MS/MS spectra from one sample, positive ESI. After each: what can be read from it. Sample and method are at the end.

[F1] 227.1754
S, over 33%: 100.1121 [C6H14N+] 227.1755 [precursor]
M, 8 to 33%: 209.1649 [C12H21N2O+ loss of H2O]
W, up to 8%: 83.0857 [C6H11+] 117.1386 139.0865
-> Ion formula C12H23N2O2+; adduct and structure open. Confidence 1.00. Observed at 860 s.

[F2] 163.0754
S, over 33%: 89.0598 105.0335 [C7H5O+ loss of C3H6O] 121.0648 [C8H9O+ loss of C2H2O] 133.0285 [C8H5O2+ loss of C2H6] 135.0442 [C8H7O2+ loss of C2H4] 163.0753 [precursor]
M, 8 to 33%: 79.0545 [C6H7+ loss of C4H4O2] 83.0857 91.0542 [C7H7+ loss of C3H4O2] 95.0492 [C6H7O+ loss of C4H4O] 101.0962 107.0703 107.0857 [C8H11+ loss of C2O2] 117.0698 [C9H9+ loss of CH2O2] 135.0805 [C9H11O+ loss of CO] 139.9824 145.0650 [C10H9O+ loss of H2O] 145.1017
W, up to 8%: 77.0390 [C6H5+ loss of C4H6O2] 80.9451 81.0701 [C6H9+ loss of C4H2O2] 84.9599 85.0286 [C4H5O2+ loss of C6H6] 90.9477 93.0699 [C7H9+ loss of C3H2O2] 105.0699 [C8H9+ loss of C2H2O2] 105.9347 107.0491 [C7H7O+ loss of C3H4O] 115.0542 [C9H7+ loss of CH4O2] 116.9663 117.0545 119.0859 [C9H11+ loss of CO2] 121.1015 135.0898 135.1166 135.9451
-> Ion formula C10H11O2+; adduct and structure open. Confidence 1.00. Observed at 853 s.

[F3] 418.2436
S, over 33%: 111.0441 [C6H7O2+] 129.0546 [C6H9O3+] 147.0652 [C6H11O4+] 201.1121 [C10H17O4+]
M, 8 to 33%: 101.0598 [C5H9O2+] 183.1017 [C10H15O3+] 329.1613 401.2173 [C20H33O8+ loss of NH3]
W, up to 8%: 80.9483 83.0492 [C5H7O+] 100.1121 110.0740 151.9126 216.2541 227.1759 255.1599 [C14H23O4+] 311.1496 337.1437 358.1378
-> [M+NH4]+ of C20H32O8. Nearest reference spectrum (AA-BD)2 cylic, O=C1CCCCC(=O)OCCCCOC(=O)CCCCC(=O)OCCCCO1; the fit is partial, so an isomer is as likely. Observed at 856 s.

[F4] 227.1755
S, over 33%: 100.1121 [C6H14N+] 227.1755 [precursor]
M, 8 to 33%: 209.1649 [C12H21N2O+ loss of H2O]
W, up to 8%: 83.0857 [C6H11+] 117.1386 139.0865
-> Ion formula C12H23N2O2+; adduct and structure open. Confidence 1.00. Observed at 881 s.

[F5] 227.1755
S, over 33%: 100.1121 [C6H14N+] 227.1756 [precursor]
M, 8 to 33%: 209.1650 [C12H21N2O+ loss of H2O]
W, up to 8%: 83.0857 [C6H11+] 117.1386 139.0864
-> Ion formula C12H23N2O2+; adduct and structure open. Confidence 1.00. Observed at 865 s.

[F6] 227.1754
S, over 33%: 100.1121 [C6H14N+] 227.1755 [precursor]
M, 8 to 33%: 209.1649 [C12H21N2O+ loss of H2O]
W, up to 8%: 83.0856 117.1386 139.0865
-> Ion formula C12H23N2O2+; adduct and structure open. Confidence 1.00. Observed at 870 s.

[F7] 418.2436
S, over 33%: 111.0441 [C6H7O2+] 129.0546 [C6H9O3+] 147.0653 [C6H11O4+] 201.1122 [C10H17O4+]
M, 8 to 33%: 101.0596 [C5H9O2+] 183.1015 [C10H15O3+] 329.1597 401.2177 [C20H33O8+ loss of NH3]
W, up to 8%: 80.9480 130.0029 163.0014 169.9763 177.1291 227.1749 241.0493 255.1588 [C14H23O4+] 324.7427 337.2371 363.3212 390.6748
-> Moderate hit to (AA-BD)2 cylic, O=C1CCCCC(=O)OCCCCOC(=O)CCCCC(=O)OCCCCO1; C20H32O8 as [M+NH4]+. The formula is firmer than the structure. Observed at 881 s.

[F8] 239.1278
S, over 33%: 89.0599 [C4H9O2+] 105.0336 [C7H5O+] 133.1011 [C10H13+] 163.0755 [C10H11O2+ loss of C3H8O2] 175.1124 [C12H15O+ loss of CH2O2 + H2O] 179.1064 [C11H15O2+ loss of C2H4O2] 193.1223 [C12H17O2+ loss of CH2O2] 221.1167 [C13H17O3+ loss of H2O] 239.1276 [precursor]
M, 8 to 33%: 81.0702 [C6H9+] 93.0701 [C7H9+] 95.0492 [C6H7O+] 95.0856 [C7H11+] 97.0648 [C6H9O+] 105.0700 [C8H9+] 107.0856 [C8H11+] 109.0649 [C7H9O+] 109.1012 [C8H13+] 119.0857 [C9H11+] 121.0648 [C8H9O+] 121.1011 [C9H13+] 123.0805 [C8H11O+] 133.0858 [C6H13O3+] 135.1169 [C10H15+] 137.0600 [C8H9O2+] 137.0963 [C9H13O+] 139.0753 [C8H11O2+] 147.0806 [C10H11O+ loss of C3H8O3] 147.1168 [C11H15+ loss of C2H4O4] 151.1119 [C10H15O+ loss of C3H4O3] 161.0962 [C11H13O+ loss of C2H6O3] 165.0912 [C10H13O2+ loss of C3H6O2] 179.0701 [C10H11O3+ loss of C3H8O] 193.0863 [C11H13O3+ loss of C2H6O] 203.1073 [C13H15O2+ loss of 2 H2O] 221.1538
-> Likely formula C13H18O4 ([M+H]+, ion C13H19O4+). Confidence 0.97. Observed at 866 s.

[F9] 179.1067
S, over 33%: 119.0856 [C9H11+ loss of C2H4O2] 133.0650 [C9H9O+ loss of C2H6O] 133.1012 [C10H13+ loss of CH2O2] 161.0599 161.0963 [C11H13O+ loss of H2O] 179.1055 [precursor]
M, 8 to 33%: 81.0701 [C6H9+ loss of C5H6O2] 87.0439 [C4H7O2+ loss of C7H8] 91.0544 [C7H7+ loss of C4H8O2] 93.0696 [C7H9+ loss of C4H6O2] 95.0489 [C6H7O+ loss of C5H8O] 95.0851 [C7H11+ loss of C4H4O2] 105.0331 [C7H5O+ loss of C4H10O] 105.0699 [C8H9+ loss of C3H6O2] 107.0857 [C8H11+ loss of C3H4O2] 109.0644 [C7H9O+ loss of C4H6O] 119.0488 [C8H7O+ loss of C3H8O] 121.0648 [C8H9O+ loss of C3H6O] 123.0801 [C8H11O+ loss of C3H4O] 135.0800 [C9H11O+ loss of C2H4O] 137.0593 [C8H9O2+ loss of C3H6] 137.0706 137.0961 [C9H13O+ loss of C2H2O] 151.0747 [C9H11O2+ loss of C2H4] 151.1121 [C10H15O+ loss of CO]
W, up to 8%: 79.0543 [C6H7+] 83.0493 [C5H7O+ loss of C6H8O] 89.0595 109.1013 [C8H13+ loss of C3H2O2] 121.1009 [C9H13+ loss of C2H2O2] 123.0433 [C7H7O2+ loss of C4H8] 133.0750 147.0440 151.0275 151.0856 161.1319
-> Ion formula C11H15O2+; adduct and structure open. Confidence 1.00. Observed at 864 s.

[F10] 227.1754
S, over 33%: 100.1120 [C6H14N+] 227.1754 [precursor]
M, 8 to 33%: 209.1648 [C12H21N2O+ loss of H2O]
W, up to 8%: 83.0857 117.1386 139.0864
-> Ion formula C12H23N2O2+; adduct and structure open. Confidence 1.00. Observed at 855 s.

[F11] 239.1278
S, over 33%: 89.0598 [C4H9O2+] 105.0335 [C7H5O+] 133.1012 [C10H13+] 161.0961 [C11H13O+ loss of C2H6O3] 163.0754 [C10H11O2+ loss of C3H8O2] 179.1062 [C11H15O2+ loss of C2H4O2] 193.1227 [C12H17O2+ loss of CH2O2] 221.1172 [C13H17O3+ loss of H2O] 239.1279 [precursor]
M, 8 to 33%: 93.0698 [C7H9+] 95.0493 [C6H7O+] 95.0855 [C7H11+] 97.0649 [C6H9O+] 105.0699 [C8H9+] 107.0851 [C8H11+] 109.0650 [C7H9O+] 109.1014 [C8H13+] 119.0855 [C9H11+] 121.1012 [C9H13+] 123.0806 [C8H11O+] 133.0649 [C9H9O+] 133.0859 [C6H13O3+] 135.0802 [C9H11O+] 137.0962 [C9H13O+] 139.0756 [C8H11O2+] 147.0806 [C10H11O+ loss of C3H8O3] 147.1166 [C11H15+ loss of C2H4O4] 149.0964 [C10H13O+ loss of C3H6O3] 151.0755 [C9H11O2+ loss of C4H8O2] 151.1115 [C10H15O+ loss of C3H4O3] 165.0907 [C10H13O2+ loss of C3H6O2] 175.1120 [C12H15O+ loss of CH2O2 + H2O] 179.0707 [C10H11O3+ loss of C3H8O] 193.0858 [C11H13O3+ loss of C2H6O] 203.1062 [C13H15O2+ loss of 2 H2O] 221.1537
-> Likely formula C13H18O4 ([M+H]+, ion C13H19O4+). Confidence 0.97. Observed at 855 s.

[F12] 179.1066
S, over 33%: 105.0698 [C8H9+ loss of C3H6O2] 119.0855 [C9H11+ loss of C2H4O2] 133.0649 [C9H9O+ loss of C2H6O] 133.1012 [C10H13+ loss of CH2O2] 161.0961 [C11H13O+ loss of H2O] 179.1069 [precursor]
M, 8 to 33%: 79.0546 [C6H7+] 81.0703 [C6H9+ loss of C5H6O2] 91.0543 [C7H7+ loss of C4H8O2] 93.0703 [C7H9+ loss of C4H6O2] 95.0495 [C6H7O+ loss of C5H8O] 95.0859 [C7H11+ loss of C4H4O2] 105.0338 [C7H5O+ loss of C4H10O] 107.0857 [C8H11+ loss of C3H4O2] 109.0652 [C7H9O+ loss of C4H6O] 109.1016 [C8H13+ loss of C3H2O2] 119.0493 [C8H7O+ loss of C3H8O] 120.0527 121.0648 [C8H9O+ loss of C3H6O] 123.0808 [C8H11O+ loss of C3H4O] 135.0810 [C9H11O+ loss of C2H4O] 137.0601 [C8H9O2+ loss of C3H6] 137.0712 137.0965 [C9H13O+ loss of C2H2O] 147.0440 151.0759 [C9H11O2+ loss of C2H4] 151.1122 [C10H15O+ loss of CO] 161.0600
W, up to 8%: 83.0497 [C5H7O+ loss of C6H8O] 85.0288 [C4H5O2+ loss of C7H10] 87.0442 [C4H7O2+ loss of C7H8] 89.0600 120.0807 121.1014 [C9H13+ loss of C2H2O2] 135.1169 [C10H15+ loss of CO2] 151.0868
-> Ion formula C11H15O2+; adduct and structure open. Confidence 1.00. Observed at 883 s.

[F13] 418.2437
S, over 33%: 111.0442 [C6H7O2+] 129.0546 [C6H9O3+] 147.0653 [C6H11O4+] 201.1123 [C10H17O4+] 401.2180 [C20H33O8+ loss of NH3]
M, 8 to 33%: 101.0597 [C5H9O2+] 183.1018 [C10H15O3+] 329.1608
W, up to 8%: 80.9479 83.0493 [C5H7O+] 100.1123 184.1071 192.1389 227.1751 255.1593 [C14H23O4+] 311.1504
-> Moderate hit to (AA-BD)2 cylic, O=C1CCCCC(=O)OCCCCOC(=O)CCCCC(=O)OCCCCO1; C20H32O8 as [M+NH4]+. The formula is firmer than the structure. Observed at 862 s.

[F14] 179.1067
S, over 33%: 119.0856 [C9H11+ loss of C2H4O2] 133.0649 [C9H9O+ loss of C2H6O] 133.1012 [C10H13+ loss of CH2O2] 161.0962 [C11H13O+ loss of H2O] 179.1057 [precursor]
M, 8 to 33%: 81.0701 [C6H9+ loss of C5H6O2] 91.0543 [C7H7+ loss of C4H8O2] 93.0698 [C7H9+ loss of C4H6O2] 95.0493 [C6H7O+ loss of C5H8O] 95.0856 [C7H11+ loss of C4H4O2] 105.0700 [C8H9+ loss of C3H6O2] 107.0858 [C8H11+ loss of C3H4O2] 109.0649 [C7H9O+ loss of C4H6O] 109.1013 [C8H13+ loss of C3H2O2] 119.0492 [C8H7O+ loss of C3H8O] 121.0649 [C8H9O+ loss of C3H6O] 121.1010 [C9H13+ loss of C2H2O2] 123.0806 [C8H11O+ loss of C3H4O] 137.0599 [C8H9O2+ loss of C3H6] 137.0962 [C9H13O+ loss of C2H2O] 151.0755 [C9H11O2+ loss of C2H4] 151.1122 [C10H15O+ loss of CO] 161.0599
W, up to 8%: 79.0543 [C6H7+] 83.0495 [C5H7O+ loss of C6H8O] 87.0443 [C4H7O2+ loss of C7H8] 99.0441 [C5H7O2+ loss of C6H8] 105.0337 [C7H5O+ loss of C4H10O] 117.0700 [C9H9+ loss of C2H6O2] 123.0443 [C7H7O2+ loss of C4H8] 128.9512 135.0803 [C9H11O+ loss of C2H4O] 137.0706 147.0447 151.0286 161.0709
-> Ion formula C11H15O2+; adduct and structure open. Confidence 1.00. Observed at 869 s.

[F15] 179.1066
S, over 33%: 119.0855 [C9H11+ loss of C2H4O2] 133.0648 [C9H9O+ loss of C2H6O] 133.1012 [C10H13+ loss of CH2O2] 161.0599 161.0961 [C11H13O+ loss of H2O] 179.1054 [precursor]
M, 8 to 33%: 91.0543 [C7H7+ loss of C4H8O2] 93.0702 [C7H9+ loss of C4H6O2] 95.0496 [C6H7O+ loss of C5H8O] 95.0859 [C7H11+ loss of C4H4O2] 105.0700 [C8H9+ loss of C3H6O2] 107.0856 [C8H11+ loss of C3H4O2] 109.0652 [C7H9O+ loss of C4H6O] 109.1017 [C8H13+ loss of C3H2O2] 119.0496 [C8H7O+ loss of C3H8O] 121.0648 [C8H9O+ loss of C3H6O] 123.0809 [C8H11O+ loss of C3H4O] 137.0604 [C8H9O2+ loss of C3H6] 137.0967 [C9H13O+ loss of C2H2O] 151.0753 [C9H11O2+ loss of C2H4] 151.1124 [C10H15O+ loss of CO]
W, up to 8%: 79.0546 [C6H7+] 81.0701 [C6H9+ loss of C5H6O2] 83.0494 [C5H7O+ loss of C6H8O] 87.0444 [C4H7O2+ loss of C7H8] 89.0601 105.0340 [C7H5O+ loss of C4H10O] 121.1015 [C9H13+ loss of C2H2O2] 123.1172 [C9H15+ loss of C2O2] 128.9511 134.0603 137.0705 137.1067 147.0439 151.0293 161.1333
-> Ion formula C11H15O2+; adduct and structure open. Confidence 1.00. Observed at 858 s.

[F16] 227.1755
S, over 33%: 100.1121 [C6H14N+] 227.1755 [precursor]
M, 8 to 33%: 209.1649 [C12H21N2O+ loss of H2O]
W, up to 8%: 83.0857 117.1386 139.0864
-> Ion formula C12H23N2O2+; adduct and structure open. Confidence 1.00. Observed at 876 s.

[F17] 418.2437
S, over 33%: 111.0441 [C6H7O2+] 129.0546 [C6H9O3+] 147.0652 [C6H11O4+] 201.1122 [C10H17O4+]
M, 8 to 33%: 101.0597 [C5H9O2+] 183.1018 [C10H15O3+] 329.1609 401.2181 [C20H33O8+ loss of NH3]
W, up to 8%: 83.0493 [C5H7O+] 100.1126 175.1099 255.1590 [C14H23O4+] 304.9480 311.1502 383.2059
-> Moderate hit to (AA-BD)2 cylic, O1CCCCOC(=O)CCCCC(=O)OCCCCOC(=O)CCCCC1=O; C20H32O8 as [M+NH4]+. The formula is firmer than the structure. Observed at 875 s.

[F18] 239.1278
S, over 33%: 89.0599 [C4H9O2+] 105.0336 [C7H5O+] 133.1015 [C10H13+] 163.0755 [C10H11O2+ loss of C3H8O2] 175.1121 [C12H15O+ loss of CH2O2 + H2O] 179.1066 [C11H15O2+ loss of C2H4O2] 193.1221 [C12H17O2+ loss of CH2O2] 203.1069 [C13H15O2+ loss of 2 H2O] 221.1169 [C13H17O3+ loss of H2O] 239.1280 [precursor]
M, 8 to 33%: 93.0699 [C7H9+] 95.0493 [C6H7O+] 95.0857 [C7H11+] 97.0650 [C6H9O+] 105.0700 [C8H9+] 107.0859 [C8H11+] 109.0650 [C7H9O+] 109.1014 [C8H13+] 111.0804 [C7H11O+] 119.0856 [C9H11+] 121.0648 [C8H9O+] 121.1013 [C9H13+] 123.0806 [C8H11O+] 133.0862 [C6H13O3+] 135.0802 [C9H11O+] 137.0596 [C8H9O2+] 137.0961 [C9H13O+] 147.0808 [C10H11O+ loss of C3H8O3] 147.1166 [C11H15+ loss of C2H4O4] 151.0756 [C9H11O2+ loss of C4H8O2] 157.1013 [C12H13+ loss of CH6O4] 161.0965 [C11H13O+ loss of C2H6O3] 165.0909 [C10H13O2+ loss of C3H6O2] 193.0861 [C11H13O3+ loss of C2H6O] 221.0812 221.1544
-> Likely formula C13H18O4 ([M+H]+, ion C13H19O4+). Confidence 0.97. Observed at 861 s.

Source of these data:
Source given for the study: environmental samples
Acquired on: Q Exactive
Study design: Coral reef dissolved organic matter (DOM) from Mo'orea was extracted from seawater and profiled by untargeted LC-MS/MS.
Method: Q Exactive LC-MS/MS, PPL extract
Setting: coral reef, Mo'orea
Material: seawater DOM (PPL extract)
Study: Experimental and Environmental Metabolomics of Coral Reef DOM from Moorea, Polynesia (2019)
